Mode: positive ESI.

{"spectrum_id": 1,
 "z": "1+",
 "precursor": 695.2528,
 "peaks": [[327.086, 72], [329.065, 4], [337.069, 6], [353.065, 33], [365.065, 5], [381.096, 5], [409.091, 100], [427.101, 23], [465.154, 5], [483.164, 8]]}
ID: Best formula C27H43N4O15P as [M+H]+; not identified further. Elutes at 6.7 min.
Assigned peaks: m/z 409.091 C15H22O11P+

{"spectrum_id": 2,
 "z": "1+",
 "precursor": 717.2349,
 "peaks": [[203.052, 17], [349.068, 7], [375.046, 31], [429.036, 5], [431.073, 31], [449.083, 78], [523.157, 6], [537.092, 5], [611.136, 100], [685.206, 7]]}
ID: Not annotated. Elutes at 6.7 min.

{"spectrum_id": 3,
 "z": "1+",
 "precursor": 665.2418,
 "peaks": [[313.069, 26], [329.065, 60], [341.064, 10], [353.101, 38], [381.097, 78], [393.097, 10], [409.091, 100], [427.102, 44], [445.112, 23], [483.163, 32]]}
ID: Unknown. Elutes at 6.7 min.

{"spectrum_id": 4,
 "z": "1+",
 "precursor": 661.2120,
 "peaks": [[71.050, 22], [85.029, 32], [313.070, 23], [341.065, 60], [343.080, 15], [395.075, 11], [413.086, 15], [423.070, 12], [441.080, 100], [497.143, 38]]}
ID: Likely formula C32H36O15 ([M+H]+, ion C32H37O15+). Likely class: Flavonoids. (p = 0.95). Elutes at 6.8 min.
Assigned peaks: m/z 497.143 C26H25O10+; m/z 441.080 C22H17O10+; m/z 423.070 C22H15O9+; m/z 413.086 C21H17O9+; m/z 395.075 C21H15O8+; m/z 343.080 C18H15O7+; m/z 341.065 C18H13O7+; m/z 85.029 C4H5O2+; m/z 71.050 C4H7O+

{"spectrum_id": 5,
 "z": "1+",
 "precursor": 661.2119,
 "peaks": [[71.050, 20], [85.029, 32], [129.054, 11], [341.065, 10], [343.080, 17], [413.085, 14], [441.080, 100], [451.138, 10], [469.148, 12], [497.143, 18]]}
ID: Likely formula C32H36O15 ([M+H]+, ion C32H37O15+). Likely class: Flavonoids. (p = 0.95). Elutes at 6.8 min.
Assigned peaks: m/z 497.143 C26H25O10+; m/z 469.148 C25H25O9+; m/z 451.138 C25H23O8+; m/z 441.080 C22H17O10+; m/z 413.085 C21H17O9+; m/z 343.080 C18H15O7+; m/z 341.065 C18H13O7+; m/z 129.054 C6H9O3+; m/z 85.029 C4H5O2+; m/z 71.050 C4H7O+

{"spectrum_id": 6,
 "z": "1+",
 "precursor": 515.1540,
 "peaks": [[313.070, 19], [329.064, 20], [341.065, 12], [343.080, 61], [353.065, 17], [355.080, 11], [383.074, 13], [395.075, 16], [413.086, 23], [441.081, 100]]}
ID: Likely formula C26H26O11 ([M+H]+, ion C26H27O11+). (p = 0.95). Elutes at 6.8 min.
Assigned peaks: m/z 441.081 C22H17O10+ loss of C4H10O; m/z 413.086 C21H17O9+; m/z 395.075 C21H15O8+; m/z 355.080 C19H15O7+; m/z 353.065 C19H13O7+; m/z 343.080 C18H15O7+; m/z 341.065 C18H13O7+

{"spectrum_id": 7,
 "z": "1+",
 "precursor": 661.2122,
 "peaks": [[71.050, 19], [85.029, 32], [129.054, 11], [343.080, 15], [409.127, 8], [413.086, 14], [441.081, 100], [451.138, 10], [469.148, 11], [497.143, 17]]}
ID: Likely formula C32H36O15 ([M+H]+, ion C32H37O15+). Likely class: Flavonoids. (p = 0.95). Elutes at 6.8 min.
Assigned peaks: m/z 497.143 C26H25O10+; m/z 469.148 C25H25O9+; m/z 451.138 C25H23O8+; m/z 441.081 C22H17O10+; m/z 413.086 C21H17O9+; m/z 409.127 C23H21O7+; m/z 343.080 C18H15O7+; m/z 129.054 C6H9O3+; m/z 85.029 C4H5O2+; m/z 71.050 C4H7O+

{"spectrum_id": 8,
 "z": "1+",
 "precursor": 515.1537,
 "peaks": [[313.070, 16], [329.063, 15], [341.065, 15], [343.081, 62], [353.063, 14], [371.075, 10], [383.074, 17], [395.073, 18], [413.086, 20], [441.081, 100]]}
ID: Likely formula C26H26O11 ([M+H]+, ion C26H27O11+). (p = 0.94). Elutes at 6.8 min.
Assigned peaks: m/z 441.081 C22H17O10+ loss of C4H10O; m/z 413.086 C21H17O9+; m/z 343.081 C18H15O7+; m/z 341.065 C18H13O7+

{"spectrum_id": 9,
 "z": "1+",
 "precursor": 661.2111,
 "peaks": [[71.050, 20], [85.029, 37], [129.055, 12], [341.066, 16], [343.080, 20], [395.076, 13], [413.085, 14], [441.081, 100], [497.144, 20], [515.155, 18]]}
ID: Likely formula C32H36O15 ([M+H]+, ion C32H37O15+). Likely class: Flavonoids. (p = 0.95). Elutes at 6.8 min.
Assigned peaks: m/z 515.155 C26H27O11+; m/z 497.144 C26H25O10+; m/z 441.081 C22H17O10+; m/z 413.085 C21H17O9+; m/z 395.076 C21H15O8+; m/z 343.080 C18H15O7+; m/z 341.066 C18H13O7+; m/z 129.055 C6H9O3+; m/z 85.029 C4H5O2+; m/z 71.050 C4H7O+

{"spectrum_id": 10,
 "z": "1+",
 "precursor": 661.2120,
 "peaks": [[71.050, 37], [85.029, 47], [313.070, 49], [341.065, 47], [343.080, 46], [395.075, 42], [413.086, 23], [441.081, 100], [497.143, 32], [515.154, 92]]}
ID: Likely formula C32H36O15 ([M+H]+, ion C32H37O15+). Likely class: Flavonoids. (p = 0.95). Elutes at 6.8 min.
Assigned peaks: m/z 515.154 C26H27O11+; m/z 497.143 C26H25O10+; m/z 441.081 C22H17O10+; m/z 413.086 C21H17O9+; m/z 395.075 C21H15O8+; m/z 343.080 C18H15O7+; m/z 341.065 C18H13O7+; m/z 85.029 C4H5O2+; m/z 71.050 C4H7O+

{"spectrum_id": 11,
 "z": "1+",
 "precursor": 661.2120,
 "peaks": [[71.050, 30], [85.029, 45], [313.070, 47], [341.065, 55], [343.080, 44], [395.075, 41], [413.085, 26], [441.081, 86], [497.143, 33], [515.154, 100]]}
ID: Likely formula C32H36O15 ([M+H]+, ion C32H37O15+). Likely class: Flavonoids. (p = 0.95). Elutes at 6.8 min.
Assigned peaks: m/z 515.154 C26H27O11+; m/z 497.143 C26H25O10+; m/z 441.081 C22H17O10+; m/z 413.085 C21H17O9+; m/z 395.075 C21H15O8+; m/z 343.080 C18H15O7+; m/z 341.065 C18H13O7+; m/z 85.029 C4H5O2+; m/z 71.050 C4H7O+

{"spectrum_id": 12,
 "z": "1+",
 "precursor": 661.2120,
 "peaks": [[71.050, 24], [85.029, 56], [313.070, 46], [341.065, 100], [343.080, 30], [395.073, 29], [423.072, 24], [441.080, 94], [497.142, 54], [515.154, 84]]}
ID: Likely formula C32H36O15 ([M+H]+, ion C32H37O15+). Likely class: Flavonoids. (p = 0.93). Elutes at 6.9 min.
Assigned peaks: m/z 515.154 C26H27O11+; m/z 441.080 C22H17O10+; m/z 423.072 C22H15O9+; m/z 343.080 C18H15O7+; m/z 341.065 C18H13O7+; m/z 85.029 C4H5O2+; m/z 71.050 C4H7O+

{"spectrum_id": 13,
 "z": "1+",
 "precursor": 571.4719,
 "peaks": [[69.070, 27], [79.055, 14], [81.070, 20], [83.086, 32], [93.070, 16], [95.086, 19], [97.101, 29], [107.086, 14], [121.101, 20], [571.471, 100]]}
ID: The ion is C37H63O4+. (p = 0.99). Elutes at 6.9 min.
Assigned peaks: m/z 571.471 C37H63O4+ precursor; m/z 121.101 C9H13+; m/z 107.086 C8H11+; m/z 97.101 C7H13+; m/z 95.086 C7H11+; m/z 93.070 C7H9+; m/z 83.086 C6H11+; m/z 81.070 C6H9+; m/z 79.055 C6H7+; m/z 69.070 C5H9+

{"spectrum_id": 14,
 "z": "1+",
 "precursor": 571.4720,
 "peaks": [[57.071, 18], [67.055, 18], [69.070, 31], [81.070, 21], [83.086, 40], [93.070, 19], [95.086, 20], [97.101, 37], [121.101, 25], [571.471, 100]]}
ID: The ion is C37H63O4+. (p = 0.99). Elutes at 6.9 min.
Assigned peaks: m/z 571.471 C37H63O4+ precursor; m/z 121.101 C9H13+; m/z 97.101 C7H13+; m/z 95.086 C7H11+; m/z 93.070 C7H9+; m/z 83.086 C6H11+; m/z 81.070 C6H9+; m/z 69.070 C5H9+; m/z 67.055 C5H7+; m/z 57.071 C4H9+

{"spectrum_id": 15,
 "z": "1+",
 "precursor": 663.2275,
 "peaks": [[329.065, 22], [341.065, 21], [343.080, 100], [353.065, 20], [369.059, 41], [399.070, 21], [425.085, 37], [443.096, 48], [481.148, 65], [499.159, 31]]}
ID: Likely formula C32H38O15 ([M+H]+, ion C32H39O15+). (p = 0.98). Elutes at 7.0 min.
Assigned peaks: m/z 499.159 C26H27O10+; m/z 481.148 C26H25O9+; m/z 443.096 C22H19O10+; m/z 425.085 C22H17O9+; m/z 399.070 C20H15O9+; m/z 369.059 C19H13O8+; m/z 353.065 C19H13O7+; m/z 343.080 C18H15O7+; m/z 341.065 C18H13O7+; m/z 329.065 C17H13O7+

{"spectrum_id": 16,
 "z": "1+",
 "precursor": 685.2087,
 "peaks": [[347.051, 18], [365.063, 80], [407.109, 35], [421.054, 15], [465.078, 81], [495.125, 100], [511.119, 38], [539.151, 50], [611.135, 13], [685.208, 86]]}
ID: Likely formula C32H38O15 ([M+Na]+, ion C32H38NaO15+). Another ion of the same compound would help confirm this. (p = 0.91). Elutes at 7.0 min.
Assigned peaks: m/z 685.208 C32H38NaO15+ precursor; m/z 611.135 C28H28NaO14+ loss of C4H10O; m/z 539.151 C26H28NaO11+; m/z 511.119 C24H24NaO11+; m/z 495.125 C24H24NaO10+; m/z 465.078 C22H18NaO10+; m/z 421.054 C20H14NaO9+; m/z 407.109 C21H20NaO7+; m/z 365.063 C18H14NaO7+; m/z 347.051 C18H12NaO6+

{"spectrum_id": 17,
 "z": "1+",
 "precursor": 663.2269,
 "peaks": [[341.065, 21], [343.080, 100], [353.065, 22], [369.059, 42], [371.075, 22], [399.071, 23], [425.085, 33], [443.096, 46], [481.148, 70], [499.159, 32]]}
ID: Likely formula C32H38O15 ([M+H]+, ion C32H39O15+). (p = 0.98). Elutes at 7.0 min.
Assigned peaks: m/z 499.159 C26H27O10+; m/z 481.148 C26H25O9+; m/z 443.096 C22H19O10+; m/z 425.085 C22H17O9+; m/z 399.071 C20H15O9+; m/z 371.075 C19H15O8+; m/z 353.065 C19H13O7+; m/z 343.080 C18H15O7+; m/z 341.065 C18H13O7+

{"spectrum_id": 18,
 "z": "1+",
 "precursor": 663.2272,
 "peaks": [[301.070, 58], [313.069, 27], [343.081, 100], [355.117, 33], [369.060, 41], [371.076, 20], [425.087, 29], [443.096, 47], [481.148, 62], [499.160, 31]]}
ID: Likely formula C32H38O15 ([M+H]+, ion C32H39O15+). (p = 0.96). Elutes at 7.0 min.
Assigned peaks: m/z 499.160 C26H27O10+; m/z 481.148 C26H25O9+; m/z 443.096 C22H19O10+; m/z 425.087 C22H17O9+; m/z 371.076 C19H15O8+; m/z 369.060 C19H13O8+; m/z 355.117 C20H19O6+; m/z 343.081 C18H15O7+; m/z 301.070 C16H13O6+

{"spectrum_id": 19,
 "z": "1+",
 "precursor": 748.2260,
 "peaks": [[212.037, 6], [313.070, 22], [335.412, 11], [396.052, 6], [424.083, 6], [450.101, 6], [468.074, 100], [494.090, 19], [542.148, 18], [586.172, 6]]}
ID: No annotation. Elutes at 7.0 min.

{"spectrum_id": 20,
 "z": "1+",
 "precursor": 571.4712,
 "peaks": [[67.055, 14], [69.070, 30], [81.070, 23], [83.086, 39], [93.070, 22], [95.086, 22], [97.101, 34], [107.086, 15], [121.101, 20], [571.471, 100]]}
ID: The ion is C37H63O4+. (p = 0.99). Elutes at 7.2 min.
Assigned peaks: m/z 571.471 C37H63O4+ precursor; m/z 121.101 C9H13+; m/z 107.086 C8H11+; m/z 97.101 C7H13+; m/z 95.086 C7H11+; m/z 93.070 C7H9+; m/z 83.086 C6H11+; m/z 81.070 C6H9+; m/z 69.070 C5H9+; m/z 67.055 C5H7+

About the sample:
Organism: Senna alexandrina
Acquired on: Orbitrap Fusion
Study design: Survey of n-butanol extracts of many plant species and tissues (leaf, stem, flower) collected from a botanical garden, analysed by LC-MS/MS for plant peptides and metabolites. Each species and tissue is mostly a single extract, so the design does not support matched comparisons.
Material: leaf
Setting: botanical garden, adult live plants
Project: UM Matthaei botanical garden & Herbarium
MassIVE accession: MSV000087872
